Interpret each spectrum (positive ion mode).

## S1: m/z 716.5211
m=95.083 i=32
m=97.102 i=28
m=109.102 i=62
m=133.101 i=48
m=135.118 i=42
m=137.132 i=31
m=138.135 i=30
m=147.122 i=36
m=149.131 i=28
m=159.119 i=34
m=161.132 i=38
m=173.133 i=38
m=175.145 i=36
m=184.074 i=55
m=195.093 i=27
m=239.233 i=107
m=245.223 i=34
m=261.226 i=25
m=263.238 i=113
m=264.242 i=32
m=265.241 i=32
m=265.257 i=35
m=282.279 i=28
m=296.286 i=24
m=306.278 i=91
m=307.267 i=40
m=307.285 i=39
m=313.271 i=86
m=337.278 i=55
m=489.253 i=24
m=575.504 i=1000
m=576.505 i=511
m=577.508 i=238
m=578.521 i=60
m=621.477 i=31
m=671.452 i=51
Composition C39H75NO8P+; not identified further. Likely class: Glycerophospholipids. (p = 1.00). tR 484 s.
Fragment ions: 575.504 = C37H67O4+ loss of C2H8NO4P; 263.238 = C18H31O+; 184.074 = C5H15NO4P+; 133.101 = C10H13+; 109.102 = C8H13+

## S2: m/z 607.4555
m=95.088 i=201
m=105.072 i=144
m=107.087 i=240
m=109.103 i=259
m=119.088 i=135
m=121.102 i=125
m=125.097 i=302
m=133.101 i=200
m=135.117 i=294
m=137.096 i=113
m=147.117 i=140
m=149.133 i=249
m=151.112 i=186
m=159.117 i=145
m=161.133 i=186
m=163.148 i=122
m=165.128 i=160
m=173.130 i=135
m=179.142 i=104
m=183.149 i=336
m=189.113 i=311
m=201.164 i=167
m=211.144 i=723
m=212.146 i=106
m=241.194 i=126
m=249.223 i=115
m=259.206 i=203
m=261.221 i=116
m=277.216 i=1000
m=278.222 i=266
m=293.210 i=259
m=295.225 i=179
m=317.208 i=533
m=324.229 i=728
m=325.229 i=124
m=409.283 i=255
Composition C36H63O7+; not identified further. This ion alone may not settle the call. (p = 0.97). tR 371 s.
Fragment ions: 324.229 = C19H32O4+•; 277.216 = C18H29O2+; 261.221 = C18H29O+; 259.206 = C18H27O+; 249.223 = C17H29O+; 241.194 = C18H25+; 201.164 = C15H21+; 189.113 = C9H17O4+; 165.128 = C11H17O+; 163.148 = C12H19+; 161.133 = C12H17+; 159.117 = C12H15+; 151.112 = C10H15O+; 149.133 = C11H17+; 147.117 = C11H15+; 137.096 = C9H13O+; 135.117 = C10H15+; 133.101 = C10H13+; 125.097 = C8H13O+; 121.102 = C9H13+

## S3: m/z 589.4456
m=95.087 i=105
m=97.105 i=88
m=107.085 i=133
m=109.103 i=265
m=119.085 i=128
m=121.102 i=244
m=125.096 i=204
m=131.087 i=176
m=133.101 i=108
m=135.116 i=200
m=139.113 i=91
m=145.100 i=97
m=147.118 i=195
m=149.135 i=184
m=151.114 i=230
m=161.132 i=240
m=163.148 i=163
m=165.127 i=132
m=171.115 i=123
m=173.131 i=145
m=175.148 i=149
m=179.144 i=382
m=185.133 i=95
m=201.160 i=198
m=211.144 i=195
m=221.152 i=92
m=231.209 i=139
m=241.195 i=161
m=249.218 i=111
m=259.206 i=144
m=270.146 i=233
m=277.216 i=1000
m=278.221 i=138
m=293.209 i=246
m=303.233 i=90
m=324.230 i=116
Composition C36H61O6+; not identified further. (p = 0.99). tR 371 s.
Fragment ions: 324.230 = C19H32O4+•; 303.233 = C20H31O2+; 277.216 = C18H29O2+; 270.146 = C14H22O5+•; 259.206 = C18H27O+; 241.195 = C18H25+; 185.133 = C14H17+; 179.144 = C12H19O+; 175.148 = C13H19+; 165.127 = C11H17O+; 163.148 = C12H19+; 161.132 = C12H17+; 133.101 = C10H13+; 125.096 = C8H13O+; 121.102 = C9H13+; 119.085 = C9H11+; 107.085 = C8H11+

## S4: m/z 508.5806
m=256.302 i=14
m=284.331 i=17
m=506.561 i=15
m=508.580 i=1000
Composition C35H74N+; not identified further. Likely class: Organonitrogen compounds. (p = 1.00). tR 517 s.
Structure candidates, most likely first: N-hexadecyl-N-methyloctadecan-1-amine, CCCCCCCCCCCCCCCCCCN(C)CCCCCCCCCCCCCCCC as [M+H]+: 13%; dimethyl-octadecyl-pentadecylazanium, CCCCCCCCCCCCCCCCCC[N+](C)(C)CCCCCCCCCCCCCCC as [M]+: 12%; other: 75%
Fragment ions: 508.580 = C35H74N+ (precursor); 284.331 = C19H42N+; 256.302 = C17H38N+

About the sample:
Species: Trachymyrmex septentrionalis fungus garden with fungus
Acquired on: maXis
Sample metadata: material: fungus garden; method: C18 reverse phase, ESI positive, maXis Q-TOF; strain: JKS1884; extract: dichloromethane-methanol 2:1
Project: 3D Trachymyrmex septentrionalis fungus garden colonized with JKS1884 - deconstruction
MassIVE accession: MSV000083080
